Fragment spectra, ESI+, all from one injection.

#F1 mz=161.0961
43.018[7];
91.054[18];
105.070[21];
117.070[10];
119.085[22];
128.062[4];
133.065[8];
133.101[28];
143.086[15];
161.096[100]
The ion is C11H13O+. Retention 7.5 min.
Assigned peaks: 161.096 C11H13O+ precursor | 143.086 C11H11+ loss of H2O | 133.101 C10H13+ loss of CO | 133.065 C9H9O+ loss of C2H4 | 128.062 C10H8+• | 119.085 C9H11+ loss of C2H2O | 117.070 C9H9+ loss of C2H4O | 105.070 C8H9+ loss of C3H4O | 91.054 C7H7+ loss of C4H6O | 43.018 C2H3O+

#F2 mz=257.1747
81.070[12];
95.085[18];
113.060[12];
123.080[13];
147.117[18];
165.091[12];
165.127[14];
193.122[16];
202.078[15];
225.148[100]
C14H25O4+; most likely C14H24O4 as [M+H]+. No structure assigned. Retention 7.5 min.
Assigned peaks: 225.148 C13H21O3+ loss of CH4O | 193.122 C12H17O2+ loss of C2H8O2 | 165.127 C11H17O+ loss of C3H8O3 | 147.117 C11H15+ | 113.060 C6H9O2+ | 95.085 C7H11+ | 81.070 C6H9+

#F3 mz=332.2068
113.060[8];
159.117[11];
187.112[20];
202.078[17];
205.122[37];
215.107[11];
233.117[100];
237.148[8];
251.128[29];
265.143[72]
C16H30NO6+; most likely C16H26O6 as [M+NH4]+. No structure assigned. Retention 7.4 min.
Assigned peaks: 265.143 C15H21O4+ loss of CH9NO2 | 251.128 C14H19O4+ loss of C2H11NO2 | 237.148 C14H21O3+ loss of C2H9NO3 | 233.117 C14H17O3+ loss of C2H13NO3 | 215.107 C14H15O2+ | 205.122 C13H17O2+ | 187.112 C13H15O+ | 159.117 C12H15+ | 113.060 C6H9O2+

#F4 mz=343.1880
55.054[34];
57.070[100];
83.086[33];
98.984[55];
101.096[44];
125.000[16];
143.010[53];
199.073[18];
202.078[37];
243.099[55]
C14H32O7P+; most likely C14H31O7P as [M+H]+. No structure assigned. Likely class: Organic phosphoric acids and derivatives. Retention 7.6 min.
Assigned peaks: 243.099 C8H20O6P+ | 199.073 C6H16O5P+ | 143.010 C2H8O5P+ | 125.000 C2H6O4P+ | 101.096 C6H13O+ | 98.984 H4O4P+ | 83.086 C6H11+ | 57.070 C4H9+ | 55.054 C4H7+
Candidates for C14H31O7P [M+H]+, with the chance of each: bis(2-butoxyethyl) 2-hydroxyethyl phosphate, CCCCOCCOP(=O)(OCCO)OCCOCCCC 30% | CCCCOCCOCCOP(=O)(O)OCCOCCCC (in silico) 11% | something else 59%

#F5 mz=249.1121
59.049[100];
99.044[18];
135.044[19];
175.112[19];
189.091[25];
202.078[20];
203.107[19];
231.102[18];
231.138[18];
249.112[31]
The ion is C14H17O4+. Retention 7.5 min.
Assigned peaks: 249.112 C14H17O4+ precursor | 231.102 C14H15O3+ loss of H2O | 203.107 C13H15O2+ loss of CH2O2 | 189.091 C12H13O2+ loss of C2H4O2 | 175.112 C12H15O+ loss of C2H2O3 | 135.044 C8H7O2+ | 99.044 C5H7O2+ | 59.049 C3H7O+

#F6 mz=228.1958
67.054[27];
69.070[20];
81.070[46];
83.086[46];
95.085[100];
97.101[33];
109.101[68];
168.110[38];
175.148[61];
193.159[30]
The ion is C13H26NO2+. Likely class: Fatty Acyls. Retention 7.7 min.
Assigned peaks: 193.159 C13H21O+ loss of H2O + NH3 | 175.148 C13H19+ loss of 2 H2O + NH3 | 109.101 C8H13+ | 97.101 C7H13+ | 95.085 C7H11+ | 83.086 C6H11+ | 81.070 C6H9+ | 69.070 C5H9+ | 67.054 C5H7+

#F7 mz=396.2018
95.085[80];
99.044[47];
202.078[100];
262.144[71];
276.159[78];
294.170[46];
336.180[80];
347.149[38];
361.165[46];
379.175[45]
The ion is C20H30NO7+. Likely class: Carboxylic acids and derivatives. Retention 7.5 min.
Assigned peaks: 379.175 C20H27O7+ loss of NH3 | 361.165 C20H25O6+ loss of H2O + NH3 | 347.149 C19H23O6+ loss of CH7NO | 336.180 C18H26NO5+ loss of C2H4O2 | 294.170 C16H24NO4+ | 276.159 C16H22NO3+ | 262.144 C15H20NO3+ | 99.044 C5H7O2+ | 95.085 C7H11+

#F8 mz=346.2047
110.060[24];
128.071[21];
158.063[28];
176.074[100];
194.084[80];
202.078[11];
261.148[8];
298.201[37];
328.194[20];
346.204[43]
Tentative composition C17H32NO4S+. Retention 7.6 min.
Assigned peaks: 346.204 C17H32NO4S+ precursor | 328.194 C17H30NO3S+ loss of H2O | 298.201 C16H28NO4+ loss of CH4S | 194.084 C7H16NO3S+ | 176.074 C7H14NO2S+ | 158.063 C7H12NOS+ | 128.071 C6H10NO2+ | 110.060 C6H8NO+

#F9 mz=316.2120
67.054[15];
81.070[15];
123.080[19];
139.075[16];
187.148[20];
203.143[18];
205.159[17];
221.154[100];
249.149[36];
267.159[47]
The ion is C16H30NO5+. Retention 7.7 min.
Assigned peaks: 267.159 C15H23O4+ loss of CH7NO | 249.149 C15H21O3+ loss of CH9NO2 | 221.154 C14H21O2+ loss of C2H9NO3 | 205.159 C14H21O+ | 203.143 C14H19O+ | 187.148 C14H19+ | 139.075 C8H11O2+ | 81.070 C6H9+ | 67.054 C5H7+

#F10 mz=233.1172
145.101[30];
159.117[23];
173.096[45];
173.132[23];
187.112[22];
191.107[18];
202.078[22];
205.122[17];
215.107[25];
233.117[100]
The ion is C14H17O3+. Retention 7.4 min.
Assigned peaks: 233.117 C14H17O3+ precursor | 215.107 C14H15O2+ loss of H2O | 205.122 C13H17O2+ loss of CO | 191.107 C12H15O2+ loss of C2H2O | 187.112 C13H15O+ loss of CH2O2 | 173.096 C12H13O+ loss of C2H4O2 | 159.117 C12H15+ loss of C2H2O3 | 145.101 C11H13+ loss of C3H4O3

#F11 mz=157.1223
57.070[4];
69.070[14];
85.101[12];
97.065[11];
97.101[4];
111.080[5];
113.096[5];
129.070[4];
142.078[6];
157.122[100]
C9H17O2+; most likely C9H16O2 as [M+H]+. No structure assigned. Retention 7.4 min.
Assigned peaks: 157.122 C9H17O2+ precursor | 113.096 C7H13O+ loss of C2H4O | 111.080 C7H11O+ loss of C2H6O | 97.101 C7H13+ loss of C2H4O2 | 97.065 C6H9O+ loss of C3H8O | 85.101 C6H13+ loss of C3H4O2 | 69.070 C5H9+ loss of C4H8O2 | 57.070 C4H9+

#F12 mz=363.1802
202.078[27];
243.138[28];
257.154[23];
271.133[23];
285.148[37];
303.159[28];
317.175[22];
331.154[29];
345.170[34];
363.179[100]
C20H27O6+; most likely C20H26O6 as [M+H]+. No structure assigned. Retention 7.5 min.
Assigned peaks: 363.179 C20H27O6+ precursor | 345.170 C20H25O5+ loss of H2O | 331.154 C19H23O5+ loss of CH4O | 317.175 C19H25O4+ loss of CH2O2 | 303.159 C18H23O4+ loss of C2H4O2 | 285.148 C18H21O3+ loss of C2H6O3 | 271.133 C17H19O3+ loss of C3H8O3 | 257.154 C17H21O2+ | 243.138 C16H19O2+

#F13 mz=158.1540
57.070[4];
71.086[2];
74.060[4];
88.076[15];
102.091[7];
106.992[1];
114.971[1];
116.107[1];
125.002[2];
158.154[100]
C9H20NO+; most likely C9H19NO as [M+H]+. No structure assigned. Retention 7.5 min.
Assigned peaks: 158.154 C9H20NO+ precursor | 116.107 C6H14NO+ loss of C3H6 | 102.091 C5H12NO+ loss of C4H8 | 88.076 C4H10NO+ loss of C5H10 | 74.060 C3H8NO+ loss of C6H12 | 71.086 C5H11+ loss of C4H9NO | 57.070 C4H9+
Candidates for C9H19NO [M+H]+, with the chance of each: Nonanamide, CCCCCCCCC(N)=O 32% | something else 68%

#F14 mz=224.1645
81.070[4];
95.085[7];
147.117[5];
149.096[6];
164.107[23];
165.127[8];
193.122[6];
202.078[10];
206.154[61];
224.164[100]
C13H22NO2+; most likely C13H21NO2 as [M+H]+. No structure assigned. Retention 7.5 min.
Assigned peaks: 224.164 C13H22NO2+ precursor | 206.154 C13H20NO+ loss of H2O | 193.122 C12H17O2+ loss of CH5N | 165.127 C11H17O+ loss of C2H5NO | 164.107 C10H14NO+ loss of C3H8O | 149.096 C10H13O+ loss of C3H9NO | 147.117 C11H15+ loss of C2H7NO2 | 95.085 C7H11+ | 81.070 C6H9+

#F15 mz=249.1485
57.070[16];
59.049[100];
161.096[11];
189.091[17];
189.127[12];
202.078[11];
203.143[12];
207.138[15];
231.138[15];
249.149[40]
The ion is C15H21O3+. Retention 7.5 min.
Assigned peaks: 249.149 C15H21O3+ precursor | 231.138 C15H19O2+ loss of H2O | 207.138 C13H19O2+ loss of C2H2O | 203.143 C14H19O+ loss of CH2O2 | 189.127 C13H17O+ loss of C2H4O2 | 189.091 C12H13O2+ loss of C3H8O | 161.096 C11H13O+ loss of C4H8O2 | 59.049 C3H7O+ | 57.070 C4H9+

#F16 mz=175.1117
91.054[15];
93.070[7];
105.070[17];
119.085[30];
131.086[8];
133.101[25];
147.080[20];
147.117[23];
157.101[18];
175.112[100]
The ion is C12H15O+. Retention 7.6 min.
Assigned peaks: 175.112 C12H15O+ precursor | 157.101 C12H13+ loss of H2O | 147.117 C11H15+ loss of CO | 147.080 C10H11O+ loss of C2H4 | 133.101 C10H13+ loss of C2H2O | 131.086 C10H11+ loss of C2H4O | 119.085 C9H11+ loss of C3H4O | 105.070 C8H9+ loss of C4H6O | 93.070 C7H9+ loss of C5H6O | 91.054 C7H7+ loss of C5H8O

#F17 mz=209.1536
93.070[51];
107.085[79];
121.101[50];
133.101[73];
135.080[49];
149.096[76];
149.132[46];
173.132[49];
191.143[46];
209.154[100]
The ion is C13H21O2+. Retention 7.7 min.
Assigned peaks: 209.154 C13H21O2+ precursor | 191.143 C13H19O+ loss of H2O | 173.132 C13H17+ loss of 2 H2O | 149.132 C11H17+ loss of C2H4O2 | 149.096 C10H13O+ loss of C3H8O | 135.080 C9H11O+ loss of C4H10O | 133.101 C10H13+ loss of C3H8O2 | 107.085 C8H11+ | 93.070 C7H9+

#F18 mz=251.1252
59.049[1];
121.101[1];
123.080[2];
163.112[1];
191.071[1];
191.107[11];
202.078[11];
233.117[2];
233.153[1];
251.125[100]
C12H20NaO4+; most likely C12H20O4 as [M+Na]+. No structure assigned. This ion alone may not settle the call. Retention 7.5 min.
Assigned peaks: 251.125 C12H20NaO4+ precursor | 191.107 C12H15O2+ loss of H5NaO2 | 163.112 C11H15O+ loss of CH5NaO3 | 59.049 C3H7O+

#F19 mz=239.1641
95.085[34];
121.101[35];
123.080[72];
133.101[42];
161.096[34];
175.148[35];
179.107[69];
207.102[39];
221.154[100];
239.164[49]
The ion is C14H23O3+. Retention 7.6 min.
Assigned peaks: 239.164 C14H23O3+ precursor | 221.154 C14H21O2+ loss of H2O | 179.107 C11H15O2+ loss of C3H8O | 175.148 C13H19+ loss of CH2O2 + H2O | 161.096 C11H13O+ loss of C3H10O2 | 133.101 C10H13+ | 95.085 C7H11+

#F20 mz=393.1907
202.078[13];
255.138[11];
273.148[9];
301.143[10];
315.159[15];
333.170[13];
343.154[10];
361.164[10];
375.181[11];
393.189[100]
C21H29O7+; most likely C21H28O7 as [M+H]+. No structure assigned. Retention 7.6 min.
Assigned peaks: 393.189 C21H29O7+ precursor | 375.181 C21H27O6+ loss of H2O | 361.164 C20H25O6+ loss of CH4O | 343.154 C20H23O5+ loss of CH6O2 | 333.170 C19H25O5+ loss of C2H4O2 | 315.159 C19H23O4+ loss of C2H6O3 | 301.143 C18H21O4+ loss of C3H8O3 | 273.148 C17H21O3+ | 255.138 C17H19O2+

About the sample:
Mass spectrometer: Orbitrap Exploris 120
Preparation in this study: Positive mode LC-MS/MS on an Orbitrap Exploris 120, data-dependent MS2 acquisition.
This injection: method: positive mode, MS2, Orbitrap Exploris 120; material: algal extract mixed with marine dissolved organic matter
Title: DOM Interlab LCMS Study - Lab 19
